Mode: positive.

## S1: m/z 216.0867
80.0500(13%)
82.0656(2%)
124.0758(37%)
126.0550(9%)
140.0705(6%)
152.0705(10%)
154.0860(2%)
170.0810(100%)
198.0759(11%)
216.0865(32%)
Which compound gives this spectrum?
C9H14NO5+; most likely C9H13NO5 as [M+H]+. No structure assigned. Likely class: Carboxylic acids and derivatives. (p = 0.96). Retention 41 s.
Peak formulas, by exact mass: 216.0865 C9H14NO5+ (precursor); 198.0759 C9H12NO4+ (loss of H2O); 170.0810 C8H12NO3+ (loss of CH2O2); 152.0705 C8H10NO2+ (loss of CH2O2 + H2O); 140.0705 C7H10NO2+ (loss of C2H4O3); 126.0550 C6H8NO2+ (loss of C3H6O3); 124.0758 C7H10NO+ (loss of C2H4O4); 80.0500 C5H6N+ (loss of C4H8O5)

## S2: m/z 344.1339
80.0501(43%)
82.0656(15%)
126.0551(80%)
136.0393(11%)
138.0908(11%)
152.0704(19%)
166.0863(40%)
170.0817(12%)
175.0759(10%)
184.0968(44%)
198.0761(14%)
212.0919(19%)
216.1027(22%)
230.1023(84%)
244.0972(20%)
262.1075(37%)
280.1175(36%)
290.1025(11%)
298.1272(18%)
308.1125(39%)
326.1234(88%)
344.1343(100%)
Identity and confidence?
C15H22NO8+; most likely C15H21NO8 as [M+H]+. No structure assigned. Likely class: Carboxylic acids and derivatives. (p = 0.97). Retention 50 s.
Peak formulas, by exact mass: 344.1343 C15H22NO8+ (precursor); 326.1234 C15H20NO7+ (loss of H2O); 290.1025 C15H16NO5+ (loss of 3 H2O); 262.1075 C14H16NO4+ (loss of CH6O4); 244.0972 C14H14NO3+ (loss of CH8O5); 230.1023 C10H16NO5+ (loss of C5H6O3); 216.1027 C13H14NO2+ (loss of C2H8O6); 212.0919 C10H14NO4+ (loss of C5H8O4); 198.0761 C9H12NO4+ (loss of C6H10O4); 184.0968 C9H14NO3+ (loss of C6H8O5); 175.0759 C11H11O2+ (loss of C4H11NO6); 170.0817 C8H12NO3+ (loss of C7H10O5); 166.0863 C9H12NO2+ (loss of C6H10O6); 152.0704 C8H10NO2+ (loss of C7H12O6); 138.0908 C8H12NO+; 136.0393 C7H6NO2+; 126.0551 C6H8NO2+; 82.0656 C5H8N+; 80.0501 C5H6N+

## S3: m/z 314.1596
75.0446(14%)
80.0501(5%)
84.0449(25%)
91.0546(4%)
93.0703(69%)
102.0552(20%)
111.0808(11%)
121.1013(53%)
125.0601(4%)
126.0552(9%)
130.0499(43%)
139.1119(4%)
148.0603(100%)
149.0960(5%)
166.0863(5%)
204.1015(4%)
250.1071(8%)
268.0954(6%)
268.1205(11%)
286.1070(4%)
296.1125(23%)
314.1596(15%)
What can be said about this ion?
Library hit: CC(=CCNC(CCC(=O)O)C(=O)O)CCC=C(C)C(=O)O; C15H23NO6; [M+H]+. Retention 52 s.
Peak formulas, by exact mass: 314.1596 C15H24NO6+ (precursor); 149.0960 C10H13O+ (loss of C5H11NO5); 148.0603 C5H10NO4+ (loss of C10H14O2); 139.1119 C9H15O+ (loss of C6H9NO5); 130.0499 C5H8NO3+ (loss of C10H16O3); 125.0601 C7H9O2+ (loss of C8H15NO4); 121.1013 C9H13+ (loss of C6H11NO6); 111.0808 C7H11O+; 102.0552 C4H8NO2+; 93.0703 C7H9+; 91.0546 C7H7+; 84.0449 C4H6NO+; 75.0446 C3H7O2+

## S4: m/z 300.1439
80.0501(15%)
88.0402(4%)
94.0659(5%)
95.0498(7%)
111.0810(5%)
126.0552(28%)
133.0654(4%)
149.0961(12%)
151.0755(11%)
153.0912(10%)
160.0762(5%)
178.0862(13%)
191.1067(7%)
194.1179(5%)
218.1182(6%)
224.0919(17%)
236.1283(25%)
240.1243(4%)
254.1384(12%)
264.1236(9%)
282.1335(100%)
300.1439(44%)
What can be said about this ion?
C14H22NO6+; most likely C14H21NO6 as [M+H]+. No structure assigned. Likely class: Carboxylic acids and derivatives. (p = 0.96). Retention 69 s.
Peak formulas, by exact mass: 300.1439 C14H22NO6+ (precursor); 282.1335 C14H20NO5+ (loss of H2O); 264.1236 C14H18NO4+ (loss of 2 H2O); 236.1283 C13H18NO3+ (loss of CH2O2 + H2O); 224.0919 C11H14NO4+ (loss of C3H8O2); 218.1182 C13H16NO2+ (loss of CH6O4); 194.1179 C11H16NO2+ (loss of C3H6O4); 191.1067 C12H15O2+ (loss of C2H7NO4); 178.0862 C10H12NO2+ (loss of C4H10O4); 160.0762 C10H10NO+ (loss of C4H12O5); 153.0912 C9H13O2+ (loss of C5H9NO4); 151.0755 C9H11O2+ (loss of C5H11NO4); 149.0961 C10H13O+ (loss of C4H9NO5); 126.0552 C6H8NO2+ (loss of C8H14O4); 111.0810 C7H11O+ (loss of C7H11NO5); 95.0498 C6H7O+; 94.0659 C6H8N+; 88.0402 C3H6NO2+; 80.0501 C5H6N+

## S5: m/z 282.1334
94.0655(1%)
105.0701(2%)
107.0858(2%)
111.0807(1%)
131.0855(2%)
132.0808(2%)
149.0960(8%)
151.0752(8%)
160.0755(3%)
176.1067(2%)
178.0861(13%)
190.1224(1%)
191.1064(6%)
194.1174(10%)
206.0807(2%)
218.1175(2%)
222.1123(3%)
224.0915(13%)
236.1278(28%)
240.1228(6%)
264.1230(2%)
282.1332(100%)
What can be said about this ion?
C14H20NO5+; most likely C14H19NO5 as [M+H]+. No structure assigned. Likely class: Carboxylic acids and derivatives. (p = 0.96). Retention 119 s.
Structure candidates for C14H19NO5 [M+H]+, most likely first: CC(=O)C=CC=C(C)C1CNC(C(=O)O)C1CC(=O)O (in silico), p=22%; other, p=78%
Peak formulas, by exact mass: 282.1332 C14H20NO5+ (precursor); 264.1230 C14H18NO4+ (loss of H2O); 240.1228 C12H18NO4+ (loss of C2H2O); 236.1278 C13H18NO3+ (loss of CH2O2); 224.0915 C11H14NO4+ (loss of C3H6O); 222.1123 C12H16NO3+ (loss of C2H4O2); 218.1175 C13H16NO2+ (loss of CH2O2 + H2O); 194.1174 C11H16NO2+ (loss of C3H4O3); 191.1064 C12H15O2+ (loss of C2H5NO3); 190.1224 C12H16NO+ (loss of C2H4O4); 178.0861 C10H12NO2+ (loss of C4H8O3); 176.1067 C11H14NO+ (loss of C3H6O4); 160.0755 C10H10NO+ (loss of C4H10O4); 151.0752 C9H11O2+ (loss of C5H9NO3); 149.0960 C10H13O+ (loss of C4H7NO4); 132.0808 C9H10N+ (loss of C5H10O5); 131.0855 C10H11+ (loss of C4H9NO5); 111.0807 C7H11O+ (loss of C7H9NO4); 107.0858 C8H11+ (loss of C6H9NO5); 105.0701 C8H9+ (loss of C6H11NO5); 94.0655 C6H8N+ (loss of C8H12O5)

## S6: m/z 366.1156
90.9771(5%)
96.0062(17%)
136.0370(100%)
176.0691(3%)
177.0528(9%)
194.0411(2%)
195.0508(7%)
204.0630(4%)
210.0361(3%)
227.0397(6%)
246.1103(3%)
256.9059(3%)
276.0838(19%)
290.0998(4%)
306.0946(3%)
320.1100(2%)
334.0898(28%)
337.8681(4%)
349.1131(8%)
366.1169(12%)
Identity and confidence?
The ion is C15H21NNaO8+. Another ion of the same compound would help confirm this. (p = 0.97). Retention 147 s.
Peak formulas, by exact mass: 366.1169 C15H21NNaO8+ (precursor); 334.0898 C14H17NNaO7+ (loss of CH4O); 290.0998 C13H17NNaO5+ (loss of C2H4O3); 276.0838 C11H16O8+•; 204.0630 C9H11NNaO3+ (loss of C6H10O5); 195.0508 C6H11O7+ (loss of C9H10NNaO); 177.0528 C8H10NaO3+ (loss of C7H11NO5); 136.0370 C5H7NNaO2+; 96.0062 C2H3NNaO2+

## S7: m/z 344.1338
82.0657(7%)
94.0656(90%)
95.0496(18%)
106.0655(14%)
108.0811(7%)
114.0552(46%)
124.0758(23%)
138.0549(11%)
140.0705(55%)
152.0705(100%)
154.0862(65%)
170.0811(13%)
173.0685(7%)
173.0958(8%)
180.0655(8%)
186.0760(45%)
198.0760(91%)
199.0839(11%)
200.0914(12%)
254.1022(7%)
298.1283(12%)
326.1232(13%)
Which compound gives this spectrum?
The ion is C15H22NO8+. (p = 0.99). Retention 151 s.
Peak formulas, by exact mass: 254.1022 C12H16NO5+ (loss of C3H6O3); 200.0914 C9H14NO4+ (loss of C6H8O4); 199.0839 C9H13NO4+•; 198.0760 C9H12NO4+ (loss of C6H10O4); 186.0760 C8H12NO4+ (loss of C7H10O4); 180.0655 C9H10NO3+ (loss of C6H12O5); 173.0958 C12H13O+ (loss of C3H9NO7); 170.0811 C8H12NO3+ (loss of C7H10O5); 154.0862 C8H12NO2+ (loss of C7H10O6); 152.0705 C8H10NO2+ (loss of C7H12O6); 140.0705 C7H10NO2+; 138.0549 C7H8NO2+; 124.0758 C7H10NO+; 114.0552 C5H8NO2+; 108.0811 C7H10N+; 106.0655 C7H8N+; 95.0496 C6H7O+; 94.0656 C6H8N+; 82.0657 C5H8N+

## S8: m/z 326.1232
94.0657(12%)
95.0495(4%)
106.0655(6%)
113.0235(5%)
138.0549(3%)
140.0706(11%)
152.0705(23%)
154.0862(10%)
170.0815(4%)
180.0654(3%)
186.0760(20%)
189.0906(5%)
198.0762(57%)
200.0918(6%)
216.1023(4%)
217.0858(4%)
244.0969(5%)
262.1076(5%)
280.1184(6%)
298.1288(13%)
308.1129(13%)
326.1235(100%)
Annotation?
The ion is C15H20NO7+. (p = 0.99). Retention 152 s.
Peak formulas, by exact mass: 326.1235 C15H20NO7+ (precursor); 308.1129 C15H18NO6+ (loss of H2O); 298.1288 C14H20NO6+ (loss of CO); 280.1184 C14H18NO5+ (loss of CH2O2); 262.1076 C14H16NO4+ (loss of CH2O2 + H2O); 244.0969 C14H14NO3+ (loss of CH6O4); 217.0858 C13H13O3+ (loss of C2H7NO4); 216.1023 C13H14NO2+ (loss of C2H6O5); 200.0918 C9H14NO4+ (loss of C6H6O3); 198.0762 C9H12NO4+ (loss of C6H8O3); 189.0906 C12H13O2+ (loss of C3H7NO5); 186.0760 C8H12NO4+ (loss of C7H8O3); 180.0654 C9H10NO3+ (loss of C6H10O4); 170.0815 C8H12NO3+ (loss of C7H8O4); 154.0862 C8H12NO2+ (loss of C7H8O5); 152.0705 C8H10NO2+ (loss of C7H10O5); 140.0706 C7H10NO2+ (loss of C8H10O5); 138.0549 C7H8NO2+ (loss of C8H12O5); 113.0235 C5H5O3+; 106.0655 C7H8N+; 95.0495 C6H7O+; 94.0657 C6H8N+

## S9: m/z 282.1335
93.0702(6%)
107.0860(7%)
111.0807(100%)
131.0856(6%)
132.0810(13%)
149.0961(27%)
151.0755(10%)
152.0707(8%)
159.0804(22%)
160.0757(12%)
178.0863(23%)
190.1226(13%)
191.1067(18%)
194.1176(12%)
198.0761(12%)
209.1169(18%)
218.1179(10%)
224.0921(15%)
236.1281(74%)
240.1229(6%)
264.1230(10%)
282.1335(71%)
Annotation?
C14H20NO5+; most likely C14H19NO5 as [M+H]+. No structure assigned. (p = 0.91). Retention 172 s.
Structure candidates for C14H19NO5 [M+H]+, most likely first: CC(=O)C=CC=C(C)C1CNC(C(=O)O)C1CC(=O)O (in silico), p=21%; other, p=79%
Peak formulas, by exact mass: 282.1335 C14H20NO5+ (precursor); 264.1230 C14H18NO4+ (loss of H2O); 240.1229 C12H18NO4+ (loss of C2H2O); 236.1281 C13H18NO3+ (loss of CH2O2); 224.0921 C11H14NO4+ (loss of C3H6O); 218.1179 C13H16NO2+ (loss of CH2O2 + H2O); 209.1169 C12H17O3+ (loss of C2H3NO2); 198.0761 C9H12NO4+ (loss of C5H8O); 194.1176 C11H16NO2+ (loss of C3H4O3); 191.1067 C12H15O2+ (loss of C2H5NO3); 190.1226 C12H16NO+ (loss of C2H4O4); 178.0863 C10H12NO2+ (loss of C4H8O3); 160.0757 C10H10NO+ (loss of C4H10O4); 159.0804 C11H11O+ (loss of C3H9NO4); 152.0707 C8H10NO2+ (loss of C6H10O3); 151.0755 C9H11O2+ (loss of C5H9NO3); 149.0961 C10H13O+ (loss of C4H7NO4); 132.0810 C9H10N+ (loss of C5H10O5); 131.0856 C10H11+ (loss of C4H9NO5); 111.0807 C7H11O+ (loss of C7H9NO4); 107.0860 C8H11+ (loss of C6H9NO5); 93.0702 C7H9+ (loss of C7H11NO5)

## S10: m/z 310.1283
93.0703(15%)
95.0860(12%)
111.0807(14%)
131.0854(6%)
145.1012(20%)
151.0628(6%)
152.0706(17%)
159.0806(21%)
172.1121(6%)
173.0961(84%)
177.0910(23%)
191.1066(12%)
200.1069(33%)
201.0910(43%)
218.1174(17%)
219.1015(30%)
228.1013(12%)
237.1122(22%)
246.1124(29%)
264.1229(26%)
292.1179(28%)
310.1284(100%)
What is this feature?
The ion is C15H20NO6+. (p = 1.00). Retention 178 s.
Peak formulas, by exact mass: 310.1284 C15H20NO6+ (precursor); 292.1179 C15H18NO5+ (loss of H2O); 264.1229 C14H18NO4+ (loss of CH2O2); 246.1124 C14H16NO3+ (loss of CH2O2 + H2O); 237.1122 C13H17O4+ (loss of C2H3NO2); 219.1015 C13H15O3+ (loss of C2H5NO3); 218.1174 C13H16NO2+ (loss of C2H4O4); 201.0910 C13H13O2+ (loss of C2H7NO4); 200.1069 C13H14NO+ (loss of C2H6O5); 191.1066 C12H15O2+ (loss of C3H5NO4); 177.0910 C11H13O2+ (loss of C4H7NO4); 173.0961 C12H13O+ (loss of C3H7NO5); 172.1121 C12H14N+ (loss of C3H6O6); 159.0806 C11H11O+ (loss of C4H9NO5); 152.0706 C8H10NO2+ (loss of C7H10O4); 145.1012 C11H13+ (loss of C4H7NO6); 131.0854 C10H11+ (loss of C5H9NO6); 111.0807 C7H11O+ (loss of C8H9NO5); 95.0860 C7H11+; 93.0703 C7H9+

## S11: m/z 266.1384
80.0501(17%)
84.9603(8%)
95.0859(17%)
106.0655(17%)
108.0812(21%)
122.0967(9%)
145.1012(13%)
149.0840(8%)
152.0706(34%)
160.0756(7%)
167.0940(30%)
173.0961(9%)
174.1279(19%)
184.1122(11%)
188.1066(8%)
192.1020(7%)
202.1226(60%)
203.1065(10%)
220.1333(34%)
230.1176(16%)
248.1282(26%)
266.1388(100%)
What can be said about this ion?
The ion is C14H20NO4+. Possibly formed in the source. (p = 0.99). Retention 192 s.
Peak formulas, by exact mass: 266.1388 C14H20NO4+ (precursor); 248.1282 C14H18NO3+ (loss of H2O); 230.1176 C14H16NO2+ (loss of 2 H2O); 220.1333 C13H18NO2+ (loss of CH2O2); 203.1065 C13H15O2+ (loss of CH5NO2); 202.1226 C13H16NO+ (loss of CH2O2 + H2O); 192.1020 C11H14NO2+ (loss of C3H6O2); 188.1066 C12H14NO+ (loss of C2H6O3); 184.1122 C13H14N+ (loss of CH6O4); 174.1279 C12H16N+ (loss of C2H4O4); 173.0961 C12H13O+ (loss of C2H7NO3); 167.0940 C9H13NO2+•; 160.0756 C10H10NO+ (loss of C4H10O3); 152.0706 C8H10NO2+ (loss of C6H10O2); 149.0840 C9H11NO+•; 145.1012 C11H13+ (loss of C3H7NO4); 122.0967 C8H12N+ (loss of C6H8O4); 108.0812 C7H10N+ (loss of C7H10O4); 106.0655 C7H8N+ (loss of C7H12O4); 95.0859 C7H11+ (loss of C7H9NO4); 80.0501 C5H6N+ (loss of C9H14O4)

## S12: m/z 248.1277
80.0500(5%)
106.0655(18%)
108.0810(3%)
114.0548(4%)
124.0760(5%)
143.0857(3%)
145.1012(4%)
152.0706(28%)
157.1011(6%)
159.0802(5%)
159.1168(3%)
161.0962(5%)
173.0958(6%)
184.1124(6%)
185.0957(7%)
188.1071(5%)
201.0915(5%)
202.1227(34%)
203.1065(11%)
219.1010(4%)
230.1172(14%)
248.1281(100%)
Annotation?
The ion is C14H18NO3+. Possibly formed in the source. (p = 0.98) Possibly an in-source product of S11. Retention 193 s.
Peak formulas, by exact mass: 248.1281 C14H18NO3+ (precursor); 230.1172 C14H16NO2+ (loss of H2O); 203.1065 C13H15O2+ (loss of CH3NO); 202.1227 C13H16NO+ (loss of CH2O2); 201.0915 C13H13O2+ (loss of CH5NO); 188.1071 C12H14NO+ (loss of C2H4O2); 185.0957 C13H13O+ (loss of CH5NO2); 184.1124 C13H14N+ (loss of CH2O2 + H2O); 173.0958 C12H13O+ (loss of C2H5NO2); 161.0962 C11H13O+ (loss of C3H5NO2); 159.1168 C12H15+ (loss of C2H3NO3); 159.0802 C11H11O+ (loss of C3H7NO2); 157.1011 C12H13+ (loss of C2H5NO3); 152.0706 C8H10NO2+ (loss of C6H8O); 145.1012 C11H13+ (loss of C3H5NO3); 143.0857 C11H11+ (loss of C3H7NO3); 124.0760 C7H10NO+ (loss of C7H8O2); 114.0548 C5H8NO2+ (loss of C9H10O); 108.0810 C7H10N+ (loss of C7H8O3); 106.0655 C7H8N+ (loss of C7H10O3); 80.0500 C5H6N+ (loss of C9H12O3)

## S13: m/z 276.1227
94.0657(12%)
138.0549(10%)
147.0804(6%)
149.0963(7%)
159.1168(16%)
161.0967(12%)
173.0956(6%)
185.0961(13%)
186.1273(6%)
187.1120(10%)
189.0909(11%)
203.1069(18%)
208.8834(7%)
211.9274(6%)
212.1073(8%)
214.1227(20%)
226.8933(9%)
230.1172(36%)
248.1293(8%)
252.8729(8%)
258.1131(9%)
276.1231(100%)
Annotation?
The ion is C15H18NO4+. (p = 0.97). Retention 193 s.
Peak formulas, by exact mass: 276.1231 C15H18NO4+ (precursor); 258.1131 C15H16NO3+ (loss of H2O); 248.1293 C14H18NO3+ (loss of CO); 230.1172 C14H16NO2+ (loss of CH2O2); 214.1227 C14H16NO+ (loss of CH2O3); 212.1073 C14H14NO+ (loss of CH2O2 + H2O); 203.1069 C13H15O2+ (loss of C2H3NO2); 189.0909 C12H13O2+ (loss of C3H5NO2); 187.1120 C13H15O+ (loss of C2H3NO3); 186.1273 C13H16N+ (loss of C2H2O4); 185.0961 C13H13O+ (loss of C2H5NO3); 161.0967 C11H13O+ (loss of C4H5NO3); 159.1168 C12H15+ (loss of C3H3NO4); 149.0963 C10H13O+ (loss of C5H5NO3); 147.0804 C10H11O+ (loss of C5H7NO3); 138.0549 C7H8NO2+ (loss of C8H10O2); 94.0657 C6H8N+ (loss of C9H10O4)

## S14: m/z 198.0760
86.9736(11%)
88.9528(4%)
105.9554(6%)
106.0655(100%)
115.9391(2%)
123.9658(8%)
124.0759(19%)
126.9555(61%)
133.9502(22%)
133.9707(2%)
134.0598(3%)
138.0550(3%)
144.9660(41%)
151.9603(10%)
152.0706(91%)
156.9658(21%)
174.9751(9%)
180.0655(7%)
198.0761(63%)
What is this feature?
The ion is C9H12NO4+. (p = 0.98). Retention 194 s.
Peak formulas, by exact mass: 198.0761 C9H12NO4+ (precursor); 180.0655 C9H10NO3+ (loss of H2O); 152.0706 C8H10NO2+ (loss of CH2O2); 124.0759 C7H10NO+ (loss of C2H2O3); 106.0655 C7H8N+ (loss of C2H4O4)

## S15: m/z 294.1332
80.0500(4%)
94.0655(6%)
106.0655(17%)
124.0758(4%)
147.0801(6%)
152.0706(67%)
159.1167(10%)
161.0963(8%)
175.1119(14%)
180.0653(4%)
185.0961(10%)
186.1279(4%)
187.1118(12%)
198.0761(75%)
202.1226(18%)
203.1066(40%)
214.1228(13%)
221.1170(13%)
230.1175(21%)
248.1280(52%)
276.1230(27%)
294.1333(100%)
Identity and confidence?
The ion is C15H20NO5+. (p = 1.00). Retention 195 s.
Structure candidates for C15H21NO6 [M+H-H2O]+, most likely first: Domoic acid, CC(=CC=CC(C)C(=O)O)C1CNC(C(=O)O)C1CC(=O)O, p=25%; other, p=75%
Peak formulas, by exact mass: 294.1333 C15H20NO5+ (precursor); 276.1230 C15H18NO4+ (loss of H2O); 248.1280 C14H18NO3+ (loss of CH2O2); 230.1175 C14H16NO2+ (loss of CH2O2 + H2O); 221.1170 C13H17O3+ (loss of C2H3NO2); 214.1228 C14H16NO+ (loss of CH4O4); 203.1066 C13H15O2+ (loss of C2H5NO3); 202.1226 C13H16NO+ (loss of C2H4O4); 198.0761 C9H12NO4+ (loss of C6H8O); 187.1118 C13H15O+ (loss of C2H5NO4); 186.1279 C13H16N+ (loss of C2H4O5); 185.0961 C13H13O+ (loss of C2H7NO4); 180.0653 C9H10NO3+ (loss of C6H10O2); 175.1119 C12H15O+ (loss of C3H5NO4); 161.0963 C11H13O+ (loss of C4H7NO4); 159.1167 C12H15+ (loss of C3H5NO5); 152.0706 C8H10NO2+ (loss of C7H10O3); 147.0801 C10H11O+ (loss of C5H9NO4); 124.0758 C7H10NO+ (loss of C8H10O4); 106.0655 C7H8N+ (loss of C8H12O5); 94.0655 C6H8N+; 80.0500 C5H6N+

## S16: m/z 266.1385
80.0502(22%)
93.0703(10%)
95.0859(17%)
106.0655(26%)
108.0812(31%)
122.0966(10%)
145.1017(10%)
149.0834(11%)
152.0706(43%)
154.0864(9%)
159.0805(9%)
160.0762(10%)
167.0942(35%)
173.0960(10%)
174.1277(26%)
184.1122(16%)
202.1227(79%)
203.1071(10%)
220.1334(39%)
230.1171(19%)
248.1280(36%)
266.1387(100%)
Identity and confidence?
The ion is C14H20NO4+. Possibly formed in the source. (p = 0.99). Retention 217 s.
Peak formulas, by exact mass: 266.1387 C14H20NO4+ (precursor); 248.1280 C14H18NO3+ (loss of H2O); 220.1334 C13H18NO2+ (loss of CH2O2); 203.1071 C13H15O2+ (loss of CH5NO2); 202.1227 C13H16NO+ (loss of CH2O2 + H2O); 184.1122 C13H14N+ (loss of CH6O4); 174.1277 C12H16N+ (loss of C2H4O4); 173.0960 C12H13O+ (loss of C2H7NO3); 167.0942 C9H13NO2+•; 160.0762 C10H10NO+ (loss of C4H10O3); 159.0805 C11H11O+ (loss of C3H9NO3); 154.0864 C8H12NO2+ (loss of C6H8O2); 152.0706 C8H10NO2+ (loss of C6H10O2); 149.0834 C9H11NO+•; 145.1017 C11H13+ (loss of C3H7NO4); 122.0966 C8H12N+ (loss of C6H8O4); 108.0812 C7H10N+ (loss of C7H10O4); 106.0655 C7H8N+ (loss of C7H12O4); 95.0859 C7H11+ (loss of C7H9NO4); 93.0703 C7H9+ (loss of C7H11NO4); 80.0502 C5H6N+ (loss of C9H14O4)

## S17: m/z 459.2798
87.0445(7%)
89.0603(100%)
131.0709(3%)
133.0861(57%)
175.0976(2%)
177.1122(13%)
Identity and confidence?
The ion is C20H43O11+. Likely class: Organooxygen compounds. (p = 0.99). Retention 240 s.
Peak formulas, by exact mass: 177.1122 C8H17O4+; 133.0861 C6H13O3+; 89.0603 C4H9O2+; 87.0445 C4H7O2+

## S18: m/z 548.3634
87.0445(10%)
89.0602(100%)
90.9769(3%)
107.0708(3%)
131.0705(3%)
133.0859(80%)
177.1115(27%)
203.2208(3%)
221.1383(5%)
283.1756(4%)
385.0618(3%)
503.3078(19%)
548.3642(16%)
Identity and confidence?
C24H54NO12+; most likely C24H50O12 as [M+NH4]+. No structure assigned. Likely class: Organooxygen compounds. (p = 0.94). Retention 252 s.
Structure candidates for C24H50O12 [M+NH4]+, most likely first: CCOCCOCCOCCOCCOCCOCCOCCOCCOCCOCCOCCO (in silico), p=13%; other, p=87%
Peak formulas, by exact mass: 548.3642 C24H54NO12+ (precursor); 503.3078 C22H47O12+ (loss of C2H7N); 221.1383 C10H21O5+; 133.0859 C6H13O3+; 89.0602 C4H9O2+; 87.0445 C4H7O2+

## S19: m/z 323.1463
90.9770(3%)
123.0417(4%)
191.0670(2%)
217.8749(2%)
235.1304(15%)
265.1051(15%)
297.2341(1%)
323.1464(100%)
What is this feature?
C15H24NaO6+; most likely C15H24O6 as [M+Na]+. No structure assigned. (p = 0.94). Retention 256 s.
Peak formulas, by exact mass: 323.1464 C15H24NaO6+ (precursor); 265.1051 C12H18NaO5+ (loss of C3H6O); 235.1304 C12H20NaO3+ (loss of C3H4O3); 123.0417 C5H8NaO2+

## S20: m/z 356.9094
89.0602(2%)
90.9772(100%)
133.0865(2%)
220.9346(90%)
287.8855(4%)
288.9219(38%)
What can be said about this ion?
Not annotated. Retention 313 s.

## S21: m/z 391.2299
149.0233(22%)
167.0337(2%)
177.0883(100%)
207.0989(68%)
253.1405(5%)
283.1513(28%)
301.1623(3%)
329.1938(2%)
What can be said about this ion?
C15H30N6O6, seen as [M+H]+. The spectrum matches Hexa(methoxymethyl)melamine, COCN(COC)c1nc(N(COC)COC)nc(N(COC)COC)n1 (MSI level 2). Belongs to Organic nitrogen compounds > Organonitrogen compounds. Retention 416 s.
Peak formulas, by exact mass: 329.1938 C13H25N6O4+ (loss of C2H6O2); 301.1623 C11H21N6O4+ (loss of C4H10O2); 253.1405 C9H21N2O6+ (loss of C6H10N4)

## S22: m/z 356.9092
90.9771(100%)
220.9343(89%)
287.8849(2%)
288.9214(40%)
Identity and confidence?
Unassigned. Retention 532 s.

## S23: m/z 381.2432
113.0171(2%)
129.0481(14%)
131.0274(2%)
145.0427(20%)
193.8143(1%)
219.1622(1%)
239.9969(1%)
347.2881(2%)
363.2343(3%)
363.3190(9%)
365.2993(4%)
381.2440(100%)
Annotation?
Unknown. Retention 593 s.

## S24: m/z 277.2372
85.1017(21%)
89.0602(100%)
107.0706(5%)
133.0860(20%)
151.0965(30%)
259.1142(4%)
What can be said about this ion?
The ion is C15H33O4+. Likely class: Organooxygen compounds. (p = 1.00). Retention 596 s.
Peak formulas, by exact mass: 151.0965 C6H15O4+ (loss of C9H18); 107.0706 C4H11O3+ (loss of C11H22O); 85.1017 C6H13+ (loss of C9H20O4)

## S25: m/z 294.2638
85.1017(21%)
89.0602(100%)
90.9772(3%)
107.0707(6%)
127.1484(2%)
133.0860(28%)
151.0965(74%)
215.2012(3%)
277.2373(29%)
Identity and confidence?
C15H36NO4+; most likely C15H32O4 as [M+NH4]+. No structure assigned. Likely class: Organooxygen compounds. (p = 0.99). Retention 596 s.
Structure candidates for C15H32O4 [M+NH4]+, most likely first: 2-[2-(2-nonoxyethoxy)ethoxy]ethanol, CCCCCCCCCOCCOCCOCCO, p=45%; 2-[2-[2-(7-methyloctoxy)ethoxy]ethoxy]ethanol, CC(C)CCCCCCOCCOCCOCCO, p=4%; other, p=51%
Peak formulas, by exact mass: 277.2373 C15H33O4+ (loss of NH3); 151.0965 C6H15O4+ (loss of C9H21N); 107.0707 C4H11O3+ (loss of C11H25NO); 85.1017 C6H13+

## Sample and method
MS platform: Q Exactive
Sample metadata: material: standard isodomoic acid A; method: Q Exactive, positive mode, top5 DDA; run type: standard
Title: Pseudonitzschia Cell Extracts 191228
Repository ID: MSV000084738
